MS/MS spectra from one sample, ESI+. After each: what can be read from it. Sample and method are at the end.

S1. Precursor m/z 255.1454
weak: 55.055 [C4H7+],84.081 [C5H10N+],87.044 [C4H7O2+],89.060,98.060 [C5H8NO+],101.060 [C5H9O2+],112.087 [C5H10N3+],113.071 [C5H9N2O+],124.076 [C7H10NO+],126.055 [C6H8NO2+],136.076 [C8H10NO+],149.108 [C9H13N2+],150.092 [C9H12NO+],154.086 [C8H12NO2+],155.082 [C7H11N2O2+],167.086,168.102 [C9H14NO2+],178.087 [C10H12NO2+],192.066,197.101,210.113,220.097,237.123,237.135 [C11H17N4O2+],238.071,238.107,239.103,239.149
strong: 70.065 [C4H8N+],110.060 [C6H8NO+],152.107 [C9H14NO+],193.098 [C10H13N2O2+],195.113 [C10H15N2O2+],196.097 [C10H14NO3+],238.119 [C11H16N3O3+],255.145 [C11H19N4O3+ precursor]
Annotation?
Composition C11H19N4O3+; not identified further. Retention time: 30 s.

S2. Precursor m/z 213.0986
weak: 72.081 [C4H10N+],86.097,97.040,100.076,111.055,112.087 [C5H10N3+],116.071 [C5H10NO2+],124.076,137.071,150.092,151.087,167.082,168.066,168.102,169.061 [C7H9N2O3+],169.072,171.083,179.082,186.107,194.130,195.113,196.097,197.093,213.098 [C8H13N4O3+ precursor]
strong: 70.065 [C4H8N+],170.080 [C6H10N4O2+•],185.104 [C7H13N4O2+]
What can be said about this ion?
Ion C8H13N4O3+, likely [M+H]+ of C8H12N4O3; structure open. Retention time: 38 s.
Candidates for C8H12N4O3 [M+H]+, with the chance of each: CN(C=O)c1c(N)n(C)c(=O)n(C)c1=O: 48%; something else: 52%

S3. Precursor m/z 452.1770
weak: 57.034 [C3H5O+],70.065,73.029 [C3H5O2+],84.081,86.097,116.043,116.071,120.081,127.039 [C6H7O3+],133.029 [C8H5O2+],134.053,137.060 [C8H9O2+],142.058,145.050 [C6H9O4+],151.075 [C9H11O2+],166.058,166.086 [C9H12NO2+],177.055 [C10H9O3+],207.066 [C11H11O4+],219.065 [C12H11O4+],221.129,225.113 [C12H17O4+],233.150,267.086,368.182
strong: 69.034 [C4H5O+],85.029 [C4H5O2+],87.044 [C4H7O2+],97.029 [C5H5O2+],109.029 [C6H5O2+],115.039 [C5H7O3+],133.050 [C5H9O4+],141.055 [C7H9O3+],150.076 [C5H12NO4+],165.055 [C9H9O3+],237.076 [C12H13O5+]
Annotation?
Composition C18H30NO12+; not identified further. Retention time: 33 s.

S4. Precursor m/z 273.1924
weak: 71.049 [C4H7O+],72.081 [C4H10N+],81.034 [C5H5O+],84.045 [C4H6NO+],84.081 [C5H10N+],86.096 [C5H12N+],97.028 [C5H5O2+],111.044 [C6H7O2+],112.076 [C6H10NO+],112.087 [C5H10N3+],113.071 [C5H9N2O+],114.103 [C5H12N3+],116.071 [C5H10NO2+],127.039 [C6H7O3+],128.071 [C6H10NO2+],130.050 [C5H8NO3+],130.087 [C6H12NO2+],140.071 [C7H10NO2+],158.092 [C6H12N3O2+],165.055,169.142,229.203 [C11H25N4O+],238.070,238.155 [C12H20N3O2+],239.139,256.081,256.118,256.129,256.166 [C12H22N3O3+]
strong: 60.056,70.065 [C4H8N+],130.098 [C5H12N3O+],168.138 [C10H18NO+],170.154 [C10H20NO+],214.144 [C11H20NO3+],273.192 [C12H25N4O3+ precursor]
Best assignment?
Ion C12H25N4O3+, likely [M+H]+ of C12H24N4O3; structure open. Likely class: Carboxylic acids and derivatives. Retention time: 28 s.

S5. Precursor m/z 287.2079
weak: 72.081 [C4H10N+],87.079,97.076 [C5H9N2+],98.060,112.087 [C5H10N3+],113.071,114.103 [C5H12N3+],116.071 [C5H10NO2+],130.098 [C5H12N3O+],130.123,144.102,158.092 [C6H12N3O2+],183.158,185.173,189.128,198.113,208.181,226.192 [C12H24N3O+],228.159 [C12H22NO3+],229.163,243.218 [C12H27N4O+],252.171 [C13H22N3O2+],253.155,253.174,269.197,270.181 [C13H24N3O3+],271.185
strong: 60.056,70.065 [C4H8N+],182.154 [C11H20NO+],184.170 [C11H22NO+],287.208 [C13H27N4O3+ precursor]
Annotation?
Ion C13H27N4O3+, likely [M+H]+ of C13H26N4O3; structure open. Likely class: Carboxylic acids and derivatives. Retention time: 68 s.

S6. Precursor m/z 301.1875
weak: 55.055 [C4H7+],60.056,69.034 [C4H5O+],72.081 [C4H10N+],84.081 [C5H10N+],86.096 [C5H12N+],89.060 [C4H9O2+],95.049 [C6H7O+],97.028 [C5H5O2+],101.060 [C5H9O2+],109.028 [C6H5O2+],112.076 [C6H10NO+],112.087 [C5H10N3+],115.087 [C5H11N2O+],126.092 [C7H12NO+],127.039 [C6H7O3+],128.079,133.086 [C6H13O3+],158.118 [C8H16NO2+],202.087,206.082,223.145 [C12H19N2O2+],239.186 [C12H23N4O+],241.155 [C12H21N2O3+],248.092,266.150 [C13H20N3O3+],283.176 [C13H23N4O3+]
strong: 70.065 [C4H8N+],85.029 [C4H5O2+],116.071 [C5H10NO2+],127.076 [C7H11O2+],140.071 [C7H10NO2+],158.092 [C6H12N3O2+],175.119 [C6H15N4O2+],182.082 [C9H12NO3+],301.187 [C13H25N4O4+ precursor]
Which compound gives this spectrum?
Ion C13H25N4O4+, likely [M+H]+ of C13H24N4O4; structure open. Likely class: Carboxylic acids and derivatives. Retention time: 66 s.

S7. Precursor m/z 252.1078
weak: 56.050 [C3H6N+],69.034 [C4H5O+],70.065,72.081,74.060 [C3H8NO+],81.034,85.028 [C4H5O2+],86.060,87.044,99.044 [C5H7O2+],110.071,114.103,116.071,122.060 [C7H8NO+],126.055,127.039 [C6H7O3+],137.046,143.058,144.066,152.071,156.066,161.068,170.081 [C8H12NO3+],199.060,206.102 [C8H16NO5+],217.090,235.101,235.118,252.108 [C9H18NO7+ precursor]
strong: 90.055 [C3H8NO2+],97.028 [C5H5O2+],102.055 [C4H8NO2+],168.066 [C8H10NO3+],188.092 [C8H14NO4+],216.087 [C9H14NO5+],234.097 [C9H16NO6+]
Identity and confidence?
Ion C9H18NO7+, likely [M+H]+ of C9H17NO7; structure open. Likely class: Carboxylic acids and derivatives. Retention time: 18 s.
Candidates for C9H17NO7 [M+H]+, with the chance of each: N-(1-Deoxy-1-fructosyl)alanine, CC(NCC1(O)OC(CO)C(O)C1O)C(=O)O: 17%; N-(1-deoxy-fructopyranos-1-yl)-alanine betaine, CC(NCC1(O)OCC(O)C(O)C1O)C(=O)O: 11%; CC(NCC(=O)C(O)C(O)C(O)CO)C(=O)O: 6%; CC(NC(C=O)C(O)C(O)C(O)CO)C(=O)O: 4%; CC(NC1(CO)OCC(O)C(O)C1O)C(=O)O: 4%; something else: 58%

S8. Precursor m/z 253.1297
weak: 55.055 [C4H7+],69.070 [C5H9+],82.065 [C5H8N+],101.060 [C5H9O2+],112.039 [C5H6NO2+],118.086 [C5H12NO2+],120.081 [C8H10N+],122.097 [C8H12N+],134.097 [C9H12N+],136.076 [C8H10NO+],146.097 [C10H12N+],149.115,154.086 [C8H12NO2+],158.097,162.091 [C10H12NO+],165.102 [C9H13N2O+],165.139 [C10H17N2+],166.086 [C9H12NO2+],176.107,191.082 [C10H11N2O2+],192.103,208.097,208.170,219.113,236.092,236.103 [C11H14N3O3+],236.128,237.123
strong: 70.065 [C4H8N+],84.081 [C5H10N+],87.044 [C4H7O2+],137.060 [C8H9O2+],140.035 [C6H6NO3+],148.112 [C10H14N+],175.123,253.130 [C11H17N4O3+ precursor]
Best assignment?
Best ion formula, uncertain: C11H17N4O3+. Retention time: 49 s.

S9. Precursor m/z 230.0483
weak: 58.995 [C2H3S+],69.070,83.013 [C4H3O2+],84.081 [C5H10N+],86.060,86.990 [C3H3OS+],88.039,98.060 [C5H8NO+],100.022,116.071 [C5H10NO2+],124.076,126.092,129.103,130.087 [C6H12NO2+],133.032,135.028,138.056,140.071 [C7H10NO2+],142.061,150.055,156.048 [C7H10NOS+],166.032 [C8H8NOS+],167.070 [C9H11O3+],168.102,172.097,185.047,186.113,194.082,202.054 [C8H12NO3S+],212.092
strong: 70.065 [C4H8N+],86.097,115.021 [C5H7OS+],126.055 [C6H8NO2+],184.043 [C8H10NO2S+],230.048 [C9H12NO4S+ precursor]
What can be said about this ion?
Composition C9H12NO4S+; not identified further. Likely class: Carboxylic acids and derivatives. Retention time: 38 s.

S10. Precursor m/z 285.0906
weak: 57.053,70.065 [C4H8N+],72.081 [C4H10N+],88.022,102.055,112.076,134.027,143.118,154.032,180.048 [C9H10NOS+],184.043 [C8H10NO2S+],208.061,222.059,239.085 [C11H15N2O2S+],243.080,250.071,285.090 [C12H17N2O4S+ precursor]
strong: 56.050 [C3H6N+],116.071 [C5H10NO2+]
Which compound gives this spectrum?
Ion C12H17N2O4S+, likely [M+H]+ of C12H16N2O4S; structure open. Likely class: Carboxylic acids and derivatives. Retention time: 37 s.
Candidates for C12H16N2O4S [M+H]+, with the chance of each: CC(=O)Nc1ccc(O)c(SCCC(N)C(=O)O)c1 (in silico): 22%; something else: 78%

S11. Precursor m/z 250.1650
weak: 55.055 [C4H7+],69.034,70.065 [C4H8N+],72.081,74.060,84.081,86.097,87.044,97.028,99.044,100.112 [C6H14N+],101.060 [C5H9O2+],111.044,136.076,148.076,150.055,152.071 [C8H10NO2+],162.103,176.092 [C7H14NO4+],214.144 [C11H20NO3+],232.118,233.093,233.158,234.097,250.165 [C11H24NO5+ precursor]
strong: 232.154 [C11H22NO4+]
What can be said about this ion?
Ion C11H24NO5+, likely [M+H]+ of C11H23NO5; structure open. Likely class: Organooxygen compounds. Retention time: 26 s.
Candidates for C11H23NO5 [M+H]+, with the chance of each: 3-[butyl(methyl)amino]-6-(hydroxymethyl)oxane-2,4,5-triol, CCCCN(C)C1C(O)OC(CO)C(O)C1O: 24%; 3,4,5,6-tetrahydroxy-2-(pentylamino)hexanal, CCCCCNC(C=O)C(O)C(O)C(O)CO: 11%; CCC(C)N(C)C1C(O)OC(CO)C(O)C1O: 4%; something else: 61%

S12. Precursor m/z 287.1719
weak: 60.056,84.044 [C4H6NO+],84.081 [C5H10N+],108.045 [C6H6NO+],112.076 [C6H10NO+],115.087 [C5H11N2O+],128.071 [C6H10NO2+],129.102 [C6H13N2O+],130.087 [C6H12NO2+],130.098 [C5H12N3O+],144.102 [C7H14NO2+],163.123 [C10H15N2+],166.123 [C10H16NO+],185.165 [C10H21N2O+],196.109 [C9H14N3O2+],199.145 [C10H19N2O2+],208.145 [C11H18N3O+],209.129 [C11H17N2O2+],225.171 [C11H21N4O+],227.139 [C11H19N2O3+],228.123 [C11H18NO4+],252.134 [C12H18N3O3+],269.161 [C12H21N4O3+],270.145 [C12H20N3O4+]
strong: 70.065 [C4H8N+],72.081 [C4H10N+],86.096 [C5H12N+],112.087 [C5H10N3+],113.060 [C6H9O2+],116.071 [C5H10NO2+],127.039 [C6H7O3+],142.087 [C7H12NO2+],158.092 [C6H12N3O2+],171.149 [C9H19N2O+],175.119 [C6H15N4O2+],287.172 [C12H23N4O4+ precursor]
Identity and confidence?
Ion C12H23N4O4+, likely [M+H]+ of C12H22N4O4; structure open. Likely class: Carboxylic acids and derivatives. Retention time: 30 s.
Candidates for C12H22N4O4 [M+H]+, with the chance of each: CC(=O)CCCC(=O)NC(CCCNC(=N)N)C(=O)O (in silico): 12%; CCC(=O)CCC(=O)NC(CCCNC(=N)N)C(=O)O (in silico): 3%; something else: 85%

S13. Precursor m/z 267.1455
weak: 56.050 [C3H6N+],73.029 [C3H5O2+],83.049 [C5H7O+],84.081 [C5H10N+],114.103 [C5H12N3+],125.071 [C6H9N2O+],144.102 [C7H14NO2+],150.055 [C8H8NO2+],153.041 [C5H5N4O2+],161.107 [C10H13N2+],164.107 [C10H14NO+],165.102 [C9H13N2O+],168.085,178.134 [C10H16N3+],180.102 [C10H14NO2+],205.097 [C11H13N2O2+],208.097 [C11H14NO3+],221.129,239.151 [C11H19N4O2+],249.123,250.119 [C12H16N3O3+],251.139
strong: 55.055 [C4H7+],70.065 [C4H8N+],72.081 [C4H10N+],74.060 [C3H8NO+],96.044 [C5H6NO+],101.060 [C5H9O2+],120.081 [C8H10N+],122.097 [C8H12N+],136.112 [C9H14N+],166.086 [C9H12NO2+],167.082 [C8H11N2O2+],179.118 [C10H15N2O+],195.161 [C10H19N4+],267.146 [C12H19N4O3+ precursor]
What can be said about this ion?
Best ion formula, uncertain: C12H19N4O3+. Retention time: 62 s.

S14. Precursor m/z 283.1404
weak: 55.055,71.069,82.065,84.081,89.060,94.065 [C6H8N+],95.060 [C5H7N2+],101.060 [C5H9O2+],108.044 [C6H6NO+],110.060 [C6H8NO+],111.044,111.055,120.045 [C7H6NO+],132.081 [C9H10N+],135.100,137.046 [C5H5N4O+],161.107 [C10H13N2+],176.118 [C10H14N3+],178.086 [C10H12NO2+],181.097,182.081,204.113 [C11H14N3O+],205.097 [C11H13N2O2+],206.081 [C11H12NO3+],209.092,221.140,248.103 [C12H14N3O3+],266.133
strong: 70.065 [C4H8N+],112.087 [C5H10N3+],134.097 [C9H12N+],136.062,153.041 [C5H5N4O2+],162.091 [C10H12NO+],265.129 [C12H17N4O3+],283.140 [C12H19N4O4+ precursor]
Which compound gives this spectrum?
Ion C12H19N4O4+, likely [M+H]+ of C12H18N4O4; structure open. Likely class: Carboxylic acids and derivatives. Retention time: 27 s.
Candidates for C12H18N4O4 [M+H]+, with the chance of each: N=C(N)NCCCC(C(=O)O)n1c(C=O)ccc1CO (in silico): 13%; NC(N)=NCCCC(N=Cc1ccc(CO)o1)C(=O)O: 9%; something else: 78%

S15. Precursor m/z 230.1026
weak: 58.066 [C3H8N+],60.081 [C3H10N+],69.034 [C4H5O+],72.081 [C4H10N+],81.034 [C5H5O+],84.044 [C4H6NO+],86.096 [C5H12N+],87.063,99.063,109.028 [C6H5O2+],110.060 [C6H8NO+],114.055 [C5H8NO2+],114.066,118.086 [C5H12NO2+],124.076 [C7H10NO+],138.092,140.071 [C7H10NO2+],143.090,152.071 [C8H10NO2+],158.081 [C7H12NO3+],166.086 [C9H12NO2+],170.081 [C8H12NO3+],183.085,183.113,184.108,195.085,213.095
strong: 70.065 [C4H8N+],86.060 [C4H8NO+],97.028 [C5H5O2+],98.060 [C5H8NO+],142.086 [C7H12NO2+],182.081 [C9H12NO3+],194.082 [C10H12NO3+],212.092 [C10H14NO4+],230.102 [C10H16NO5+ precursor]
Best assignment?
Composition C10H16NO5+; not identified further. Retention time: 22 s.
Candidates for C10H17NO6 [M+H-H2O]+, with the chance of each: 1-[(2,3,4,5-tetrahydroxyoxan-2-yl)methyl]pyrrolidin-2-one, O=C1CCCN1CC1(O)OCC(O)C(O)C1O: 21%; O=C1CCCN1CC1(O)OC(CO)C(O)C1O (in silico): 8%; something else: 71%

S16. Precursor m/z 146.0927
weak: 55.055,60.081,69.034 [C4H5O+],70.065,71.069,83.049,85.028,88.047,99.044,100.112,101.060,102.055,111.055 [C5H7N2O+],128.082 [C5H10N3O+],128.107,129.066 [C5H9N2O2+],130.050,130.087,130.098
strong: 60.056,84.045,84.081,86.060 [C4H8NO+],87.044 [C4H7O2+],104.071 [C4H10NO2+],146.093 [C5H12N3O2+ precursor]
What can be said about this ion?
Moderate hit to 4-guanidinobutanoic acid, C(=O)(O)CCCNC(=N)N; C5H11N3O2 as [M+H]+. The formula is firmer than the structure. (Carboxylic acids and derivatives). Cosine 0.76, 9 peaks. Retention time: 19 s.

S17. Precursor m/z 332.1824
weak: 70.065 [C4H8N+],81.034 [C5H5O+],84.081 [C5H10N+],85.028 [C4H5O2+],110.060 [C6H8NO+],116.071 [C5H10NO2+],118.086 [C5H12NO2+],129.102 [C6H13N2O+],130.087 [C6H12NO2+],153.055 [C8H9O3+],175.087 [C10H11N2O+],187.108 [C8H15N2O3+],197.129 [C10H17N2O2+],212.925,213.032,221.092 [C11H13N2O3+],238.107 [C12H16NO4+],240.123 [C12H18NO4+],243.134 [C11H19N2O4+],250.108 [C13H16NO4+],250.880
strong: 72.081 [C4H10N+],84.044 [C4H6NO+],86.097 [C5H12N+],102.055 [C4H8NO2+],132.102 [C6H14NO2+],149.060 [C9H9O2+],155.071 [C8H11O3+],155.082 [C7H11N2O2+],173.092 [C7H13N2O3+],175.108 [C7H15N2O3+],176.107 [C11H14NO+],192.102 [C11H14NO2+],201.088 [C8H13N2O4+],204.102 [C12H14NO2+],222.113 [C12H16NO3+]
Identity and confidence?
Ion C14H26N3O6+, likely [M+H]+ of C14H25N3O6; structure open. Retention time: 72 s.

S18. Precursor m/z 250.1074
weak: 55.055 [C4H7+],70.065 [C4H8N+],81.070,83.049 [C5H7O+],86.097 [C5H12N+],87.044,93.070,94.065 [C6H8N+],109.065 [C7H9O+],111.080,114.091,116.071,135.100,137.046,148.112 [C10H14N+],150.055 [C8H8NO2+],152.071 [C8H10NO2+],159.100,162.091 [C10H12NO+],177.111,186.112,188.108 [C12H14NO+],190.087,194.118 [C11H16NO2+],197.081,197.118,205.106,231.113,232.117
strong: 101.060 [C5H9O2+],134.097 [C9H12N+],158.096 [C11H12N+],176.107 [C11H14NO+],204.102 [C12H14NO2+],222.112 [C12H16NO3+],250.107 [C13H16NO4+ precursor]
Best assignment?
Composition C13H16NO4+; not identified further. Retention time: 70 s.

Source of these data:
Species: Homo sapiens
MS platform: Q Exactive
Study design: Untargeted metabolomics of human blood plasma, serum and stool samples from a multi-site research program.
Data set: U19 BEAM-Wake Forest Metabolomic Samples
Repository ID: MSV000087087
